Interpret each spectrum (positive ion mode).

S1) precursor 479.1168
322.0518:91
317.0653:999 <C16H13O7+>
305.0566:90
304.0495:199
303.0494:710 <C15H11O7+>
302.0441:327
227.1474:95
205.0476:104
123.0432:153 <C7H7O2+>
97.0260:121
Best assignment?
Composition C22H23O12+; not identified further. Likely class: Flavonoids. Elutes at 8.5 min.

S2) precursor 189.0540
189.0546:999 <C11H9O3+ (precursor)>
171.0546:82
162.0625:89
161.0595:902 <C10H9O2+ (CO lost)>
133.0657:218
121.0284:991 <C7H5O2+ (C4H4O lost)>
115.0538:641 <C9H7+ (C2H2O3 lost)>
105.0694:136
89.0387:557
65.0387:121
Annotation?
Level 3: C11H8O3 | [M+H]+ | Plumbagin or isomer | CC1=CC(=O)c2c(O)cccc2C1=O. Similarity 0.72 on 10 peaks. Elutes at 13.7 min.

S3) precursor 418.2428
401.2167:680 <C20H33O8+ (NH3 lost)>
329.1579:114 <C16H25O7+ (C4H11NO lost)>
221.0858:112
202.1144:140
201.1113:999 <C10H17O4+>
183.1086:136
129.0536:735 <C6H9O3+>
111.0440:644 <C6H7O2+>
101.0603:298 <C5H9O2+>
83.0501:217
Annotation?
Composition C20H36NO8+; not identified further. Elutes at 15.7 min.

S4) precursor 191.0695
191.0704:715 <C11H11O3+ (precursor)>
176.0463:999 <C10H8O3+•>
173.0597:211 <C11H9O2+ (H2O lost)>
163.0746:203 <C10H11O2+ (CO lost)>
147.0450:262
145.0650:470 <C10H9O+ (CH2O2 lost)>
115.0546:223 <C9H7+ (C2H4O3 lost)>
102.0459:318 <C8H6+•>
91.0542:206 <C7H7+>
77.0380:180 <C6H5+>
Identity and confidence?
Ion C11H11O3+, likely [M+H]+ of C11H10O3; structure open. Elutes at 9.1 min.

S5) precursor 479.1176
318.0652:212
317.0656:999 <C16H13O7+>
303.0484:619 <C15H11O7+>
302.0427:708
301.0370:117
285.0384:105 <C15H9O6+>
159.9703:109
123.0421:101
119.0858:103 <C9H11+>
85.0308:113
What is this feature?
Composition C22H23O12+; not identified further. Likely class: Flavonoids. Elutes at 8.5 min.

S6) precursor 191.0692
191.0699:696 <C11H11O3+ (precursor)>
176.0464:999 <C10H8O3+•>
173.0590:227 <C11H9O2+ (H2O lost)>
163.0752:190 <C10H11O2+ (CO lost)>
147.0438:210 <C9H7O2+ (C2H4O lost)>
145.0648:366 <C10H9O+ (CH2O2 lost)>
121.0290:121 <C7H5O2+ (C4H6O lost)>
115.0540:271 <C9H7+ (C2H4O3 lost)>
102.0461:327 <C8H6+•>
91.0549:242 <C7H7+>
Annotation?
Ion C11H11O3+, likely [M+H]+ of C11H10O3; structure open. Elutes at 9.1 min.

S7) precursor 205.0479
190.0613:90
177.0536:159 <C10H9O3+ (CO lost)>
145.0980:107
122.0298:83
121.0282:999 <C7H5O2+ (C4H4O2 lost)>
107.0841:62
105.0434:121
83.0099:107
79.0562:97
71.0493:119
What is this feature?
Composition C11H9O4+; not identified further. Elutes at 11.6 min.
Structure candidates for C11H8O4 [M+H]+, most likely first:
  Droserone, CC1=C(O)C(=O)c2c(O)cccc2C1=O 13%
  CC(=O)c1c(O)c2ccccc2oc1=O 7%
  none of these 80%

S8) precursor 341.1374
311.1263:200 <C19H19O4+ (CH2O lost)>
279.1045:164
271.0907:106
270.0913:133
219.0849:156
202.0779:143 <C16H10+•>
187.0746:115 <C12H11O2+>
175.0752:203 <C11H11O2+>
137.0589:999 <C8H9O2+>
122.0353:140 <C7H6O2+•>
What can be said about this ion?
Composition C20H21O5+; not identified further. Elutes at 7.7 min.

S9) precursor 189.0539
189.0549:842 <C11H9O3+ (precursor)>
176.0465:547 <C10H8O3+•>
161.0593:999 <C10H9O2+ (CO lost)>
145.0647:214 <C10H9O+ (CO2 lost)>
144.0578:233
133.0650:316 <C9H9O+ (C2O2 lost)>
121.0285:722 <C7H5O2+ (C4H4O lost)>
115.0542:679 <C9H7+ (C2H2O3 lost)>
89.0382:231 <C7H5+>
65.0381:541 <C5H5+>
Best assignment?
Composition C11H9O3+; not identified further. Elutes at 9.4 min.

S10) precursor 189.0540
189.0540:967 <C11H9O3+ (precursor)>
171.0451:128
162.0629:122
161.0596:999 <C10H9O2+ (CO lost)>
133.0648:287 <C9H9O+ (C2O2 lost)>
121.0281:817 <C7H5O2+ (C4H4O lost)>
115.0544:515 <C9H7+ (C2H2O3 lost)>
105.0699:109
89.0384:271
65.0386:127
Which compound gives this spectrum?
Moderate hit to Plumbagin, CC1=CC(=O)c2c(O)cccc2C1=O; C11H8O3 as [M+H]+. The formula is firmer than the structure. Elutes at 13.6 min.

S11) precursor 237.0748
178.0570:142
177.0545:999 <C10H9O3+ (C2H4O2 lost)>
163.0389:358 <C9H7O3+ (C3H6O2 lost)>
137.0239:155 <C7H5O3+>
135.0447:53 <C8H7O2+>
109.0286:41 <C6H5O2+>
107.0480:149 <C7H7O+>
103.0540:42 <C8H7+>
81.0331:77 <C5H5O+>
77.0389:50 <C6H5+>
Best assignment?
Ion C12H13O5+, likely [M+H]+ of C12H12O5; structure open. Elutes at 8.8 min.

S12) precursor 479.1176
318.0707:84
317.0651:999 <C16H13O7+>
304.0521:121
303.0485:305 <C15H11O7+>
302.0409:132 <C15H10O7+•>
285.0432:104
145.0519:118
97.0281:112 <C5H5O2+>
85.0286:143 <C4H5O2+>
81.0336:85 <C5H5O+>
Annotation?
Composition C22H23O12+; not identified further. Elutes at 8.0 min.

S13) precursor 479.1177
318.0673:156
317.0648:999 <C16H13O7+>
303.0493:382 <C15H11O7+>
302.0432:155
285.0383:56 <C15H9O6+>
274.0498:58
153.0175:79 <C7H5O4+>
145.0494:62 <C6H9O4+>
127.0387:84 <C6H7O3+>
85.0286:149 <C4H5O2+>
Best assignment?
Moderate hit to Isorhamnetin-3-O-glucoside, COc1cc(-c2oc3cc(O)cc(O)c3c(=O)c2OC2OC(CO)C(O)C(O)C2O)ccc1O; C22H22O12 as [M+H]+. The formula is firmer than the structure. Elutes at 8.0 min.

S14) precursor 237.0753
177.1023:111
177.0542:999 <C10H9O3+ (C2H4O2 lost)>
163.0382:232 <C9H7O3+ (C3H6O2 lost)>
137.0226:406 <C7H5O3+>
135.0456:113
109.0288:115 <C6H5O2+>
103.0556:86
93.0650:90
81.0328:310 <C5H5O+>
77.0369:170
What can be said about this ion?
Ion C12H13O5+, likely [M+H]+ of C12H12O5; structure open. Elutes at 8.8 min.

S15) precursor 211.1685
151.1479:230 <C11H19+ (C2H4O2 lost)>
137.0956:425 <C9H13O+ (C4H10O lost)>
135.1169:588 <C10H15+ (C3H8O2 lost)>
133.1021:259
123.0809:369 <C8H11O+ (C5H12O lost)>
109.1011:999 <C8H13+>
107.0845:256 <C8H11+>
83.0494:237 <C5H7O+>
69.0328:331 <C4H5O+>
55.0543:386 <C4H7+>
What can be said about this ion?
Ion C13H23O2+, likely [M+H]+ of C13H22O2; structure open. Elutes at 8.1 min.

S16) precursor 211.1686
151.1466:200
137.0966:279 <C9H13O+ (C4H10O lost)>
135.1165:382 <C10H15+ (C3H8O2 lost)>
123.0806:201 <C8H11O+ (C5H12O lost)>
109.1008:999 <C8H13+>
109.0647:195 <C7H9O+>
95.0850:342 <C7H11+>
81.0696:344 <C6H9+>
57.0701:191 <C4H9+>
55.0540:412 <C4H7+>
Annotation?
Composition C13H23O2+; not identified further. Elutes at 8.2 min.

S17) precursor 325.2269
325.2289:217 <C21H29N2O+ (precursor)>
260.9836:43
242.9914:37
233.1654:468
232.9897:35
125.0971:35
91.0539:999 <C7H7+>
86.0957:616 <C5H12N+>
84.0811:47 <C5H10N+>
49.9453:41
Annotation?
Denatonium, CC[N+](CC)(CC(=O)Nc1c(C)cccc1C)Cc1ccccc1 or a close isomer (C21H29N2O, [M]+). Likely class: Carboxylic acids and derivatives. Elutes at 9.2 min.
Structure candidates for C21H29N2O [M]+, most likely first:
  Denatonium, CC[N+](CC)(CC(=O)Nc1c(C)cccc1C)Cc1ccccc1 44%
  none of these 56%

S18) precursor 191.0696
191.0696:954 <C11H11O3+ (precursor)>
176.0473:999 <C10H8O3+•>
173.0592:240 <C11H9O2+ (H2O lost)>
163.0756:253 <C10H11O2+ (CO lost)>
147.0424:142
145.0649:444 <C10H9O+ (CH2O2 lost)>
117.0692:134 <C9H9+ (C2H2O3 lost)>
115.0539:304 <C9H7+ (C2H4O3 lost)>
107.0477:131
102.0465:370 <C8H6+•>
What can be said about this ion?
Ion C11H11O3+, likely [M+H]+ of C11H10O3; structure open. Elutes at 9.3 min.

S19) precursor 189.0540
189.0546:858 <C11H9O3+ (precursor)>
162.0623:111
161.0597:945 <C10H9O2+ (CO lost)>
133.0648:284 <C9H9O+ (C2O2 lost)>
122.0299:93
121.0284:999 <C7H5O2+ (C4H4O lost)>
116.0577:76
115.0540:578 <C9H7+ (C2H2O3 lost)>
89.0382:320
65.0383:145
What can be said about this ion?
C11H8O3, [M+H]+: Plumbagin or an isomer (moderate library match). CC1=CC(=O)c2c(O)cccc2C1=O. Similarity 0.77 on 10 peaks. Elutes at 13.6 min.

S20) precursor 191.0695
191.0703:942 <C11H11O3+ (precursor)>
176.0468:999 <C10H8O3+•>
173.0597:217 <C11H9O2+ (H2O lost)>
163.0753:269 <C10H11O2+ (CO lost)>
147.0444:274 <C9H7O2+ (C2H4O lost)>
145.0643:535 <C10H9O+ (CH2O2 lost)>
115.0541:314 <C9H7+ (C2H4O3 lost)>
107.0488:220 <C7H7O+ (C4H4O2 lost)>
102.0464:348 <C8H6+•>
91.0535:345 <C7H7+>
What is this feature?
Composition C11H11O3+; not identified further. Elutes at 9.1 min.

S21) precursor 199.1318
163.1120:172 <C11H15O+ (2 H2O lost)>
145.0988:100
135.0811:160 <C9H11O+ (C2H8O2 lost)>
128.9510:101
125.0601:436 <C7H9O2+ (C4H10O lost)>
111.0439:999 <C6H7O2+ (C5H12O lost)>
107.0868:94
77.0390:123 <C6H5+>
57.0701:347 <C4H9+>
55.0554:165
Annotation?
Ion C11H19O3+, likely [M+H]+ of C11H18O3; structure open. Elutes at 13.0 min.

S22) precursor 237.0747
205.0490:50 <C11H9O4+ (CH4O lost)>
178.0571:108
177.0542:999 <C10H9O3+ (C2H4O2 lost)>
163.0382:406 <C9H7O3+ (C3H6O2 lost)>
137.0229:289 <C7H5O3+>
131.0479:38
109.0292:48
107.0490:132 <C7H7O+>
103.0529:64
81.0321:53
Identity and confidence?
Ion C12H13O5+, likely [M+H]+ of C12H12O5; structure open. Elutes at 8.8 min.

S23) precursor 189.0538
189.0548:875 <C11H9O3+ (precursor)>
162.0625:75
161.0591:999 <C10H9O2+ (CO lost)>
133.0645:192 <C9H9O+ (C2O2 lost)>
121.0282:849 <C7H5O2+ (C4H4O lost)>
116.0574:110
115.0543:594 <C9H7+ (C2H2O3 lost)>
105.0696:113
89.0389:284
65.0386:160
What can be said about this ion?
Formula C11H8O3, ion [M+H]+. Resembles Plumbagin (CC1=CC(=O)c2c(O)cccc2C1=O) but not peak for peak; possibly an isomer. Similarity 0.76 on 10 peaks. Elutes at 13.6 min.

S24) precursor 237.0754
206.0520:183
205.0500:999 <C11H9O4+ (CH4O lost)>
191.0706:229 <C11H11O3+ (CH2O2 lost)>
177.0547:383 <C10H9O3+ (C2H4O2 lost)>
137.0230:568 <C7H5O3+>
135.0453:142
131.0492:183 <C9H7O+>
127.0385:152 <C6H7O3+>
103.0533:227 <C8H7+>
77.0385:196 <C6H5+>
Best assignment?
Composition C12H13O5+; not identified further. Elutes at 9.2 min.

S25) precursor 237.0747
205.0516:36
178.0568:136
177.0541:999 <C10H9O3+ (C2H4O2 lost)>
164.0415:80
163.0381:357 <C9H7O3+ (C3H6O2 lost)>
137.0229:209 <C7H5O3+>
109.0280:55 <C6H5O2+>
107.0490:55 <C7H7O+>
81.0342:123 <C5H5O+>
77.0378:85 <C6H5+>
Which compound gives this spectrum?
Ion C12H13O5+, likely [M+H]+ of C12H12O5; structure open. Elutes at 8.8 min.

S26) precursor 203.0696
203.0697:479 <C12H11O3+ (precursor)>
188.0464:99
176.0786:158
175.0754:999 <C11H11O2+ (CO lost)>
160.0514:179 <C10H8O2+•>
145.0653:89 <C10H9O+ (C2H2O2 lost)>
132.0566:222 <C9H8O+•>
131.0489:366 <C9H7O+ (C3H4O2 lost)>
115.0544:118 <C9H7+ (C3H4O3 lost)>
103.0538:204 <C8H7+>
Which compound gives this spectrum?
Composition C12H11O3+; not identified further. Elutes at 7.6 min.

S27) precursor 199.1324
145.1012:155 <C11H13+ (3 H2O lost)>
135.1154:107
135.0802:189 <C9H11O+ (C2H8O2 lost)>
125.0596:342 <C7H9O2+ (C4H10O lost)>
113.0575:92
111.0441:999 <C6H7O2+ (C5H12O lost)>
77.0380:95 <C6H5+>
69.0694:95 <C5H9+>
57.0701:365 <C4H9+>
55.0553:293
Which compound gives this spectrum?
Ion C11H19O3+, likely [M+H]+ of C11H18O3; structure open. Elutes at 13.1 min.

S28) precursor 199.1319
163.1118:205 <C11H15O+ (2 H2O lost)>
158.9611:164
135.1147:205
128.9472:194
125.0603:226 <C7H9O2+ (C4H10O lost)>
111.0436:999 <C6H7O2+ (C5H12O lost)>
107.0863:229 <C8H11+ (C3H8O3 lost)>
105.0447:148
57.0696:302 <C4H9+>
55.0531:280 <C4H7+>
Best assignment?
Composition C11H19O3+; not identified further. Elutes at 13.0 min.

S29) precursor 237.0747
178.0561:163
177.0538:999 <C10H9O3+ (C2H4O2 lost)>
163.0377:237 <C9H7O3+ (C3H6O2 lost)>
137.0231:230 <C7H5O3+>
131.0488:39
109.0290:104 <C6H5O2+>
107.0495:64 <C7H7O+>
91.0169:48
81.0320:57
79.0533:42 <C6H7+>
What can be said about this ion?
Ion C12H13O5+, likely [M+H]+ of C12H12O5; structure open. Elutes at 8.8 min.

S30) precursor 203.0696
203.0703:499 <C12H11O3+ (precursor)>
188.0468:113 <C11H8O3+•>
176.0795:107
175.0753:999 <C11H11O2+ (CO lost)>
160.0518:205 <C10H8O2+•>
132.0554:119
131.0495:339 <C9H7O+ (C3H4O2 lost)>
121.0302:81
115.0544:154 <C9H7+ (C3H4O3 lost)>
103.0539:99 <C8H7+>
Identity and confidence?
Composition C12H11O3+; not identified further. Elutes at 7.6 min.

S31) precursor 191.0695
191.0703:799 <C11H11O3+ (precursor)>
176.0464:999 <C10H8O3+•>
173.0600:235 <C11H9O2+ (H2O lost)>
163.0752:329 <C10H11O2+ (CO lost)>
147.0432:243 <C9H7O2+ (C2H4O lost)>
145.0651:520 <C10H9O+ (CH2O2 lost)>
115.0538:269 <C9H7+ (C2H4O3 lost)>
107.0490:138 <C7H7O+ (C4H4O2 lost)>
102.0463:383 <C8H6+•>
91.0542:263 <C7H7+>
What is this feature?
Ion C11H11O3+, likely [M+H]+ of C11H10O3; structure open. Elutes at 9.1 min.

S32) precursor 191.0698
191.0704:599 <C11H11O3+ (precursor)>
176.0466:999 <C10H8O3+•>
173.0596:230 <C11H9O2+ (H2O lost)>
147.0435:220 <C9H7O2+ (C2H4O lost)>
145.0650:303 <C10H9O+ (CH2O2 lost)>
126.0454:128 <C10H6+•>
105.0446:109
102.0451:354
91.0537:179 <C7H7+>
77.0378:146 <C6H5+>
Annotation?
Ion C11H11O3+, likely [M+H]+ of C11H10O3; structure open. Elutes at 9.3 min.

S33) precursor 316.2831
298.2796:109
297.0246:99
135.0467:120
129.0588:85
100.0743:85
95.0874:103
83.0871:111
71.0858:87 <C5H11+>
60.0447:999 <C2H6NO+>
56.0503:87 <C3H6N+>
What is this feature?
Composition C18H38NO3+; not identified further. Elutes at 13.6 min.

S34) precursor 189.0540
189.0545:978 <C11H9O3+ (precursor)>
171.0466:105
161.0595:825 <C10H9O2+ (CO lost)>
133.0636:202 <C9H9O+ (C2O2 lost)>
121.0283:999 <C7H5O2+ (C4H4O lost)>
115.0539:543 <C9H7+ (C2H2O3 lost)>
105.0694:139
89.0382:419
79.0543:68
65.0393:173
Annotation?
C11H8O3, [M+H]+: Plumbagin or an isomer (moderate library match). CC1=CC(=O)c2c(O)cccc2C1=O. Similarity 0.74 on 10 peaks. Elutes at 13.6 min.

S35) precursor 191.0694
191.0701:960 <C11H11O3+ (precursor)>
176.0466:999 <C10H8O3+•>
173.0596:277 <C11H9O2+ (H2O lost)>
163.0745:182 <C10H11O2+ (CO lost)>
147.0438:245 <C9H7O2+ (C2H4O lost)>
145.0644:426 <C10H9O+ (CH2O2 lost)>
115.0544:225 <C9H7+ (C2H4O3 lost)>
102.0463:425 <C8H6+•>
91.0541:225 <C7H7+>
77.0379:179 <C6H5+>
What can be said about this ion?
Composition C11H11O3+; not identified further. Elutes at 9.1 min.

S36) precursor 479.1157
479.1183:135 <C22H23O12+ (precursor)>
318.0714:83
317.0652:999 <C16H13O7+>
304.0495:145
303.0491:768 <C15H11O7+>
302.0425:698 <C15H10O7+•>
217.0494:76 <C12H9O4+>
205.0461:81
123.0451:190
71.0129:90 <C3H3O2+>
Annotation?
Composition C22H23O12+; not identified further. Likely class: Flavonoids. Elutes at 8.5 min.

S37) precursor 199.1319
181.1206:330
163.1140:209
127.0728:157
125.0592:283 <C7H9O2+ (C4H10O lost)>
111.0445:999 <C6H7O2+ (C5H12O lost)>
107.0839:216
95.0858:180 <C7H11+>
79.9496:139
57.0700:564 <C4H9+>
55.0550:201 <C4H7+>
Identity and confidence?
Composition C11H19O3+; not identified further. Elutes at 13.0 min.

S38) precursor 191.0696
191.0699:658 <C11H11O3+ (precursor)>
176.0468:999 <C10H8O3+•>
173.0593:281 <C11H9O2+ (H2O lost)>
163.0750:426 <C10H11O2+ (CO lost)>
145.0644:580 <C10H9O+ (CH2O2 lost)>
115.0546:353 <C9H7+ (C2H4O3 lost)>
107.0485:170 <C7H7O+ (C4H4O2 lost)>
105.0439:198
102.0465:506 <C8H6+•>
91.0540:297 <C7H7+>
Which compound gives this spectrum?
Ion C11H11O3+, likely [M+H]+ of C11H10O3; structure open. Elutes at 9.3 min.

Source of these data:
MS platform: Bruker Daltonics maXis series
Preparation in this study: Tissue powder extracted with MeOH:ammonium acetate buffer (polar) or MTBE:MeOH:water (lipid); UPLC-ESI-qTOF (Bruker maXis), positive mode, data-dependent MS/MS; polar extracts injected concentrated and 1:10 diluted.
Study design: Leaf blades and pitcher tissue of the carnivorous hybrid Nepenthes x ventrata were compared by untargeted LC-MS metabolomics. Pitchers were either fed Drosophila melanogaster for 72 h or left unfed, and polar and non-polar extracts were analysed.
Sample: method: concentrated injection, positive mode; run type: pooled QC
Title: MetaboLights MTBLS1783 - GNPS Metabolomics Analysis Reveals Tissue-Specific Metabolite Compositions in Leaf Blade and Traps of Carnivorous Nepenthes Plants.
Keywords: GNPS Metabolomics MetaboLights
Accession: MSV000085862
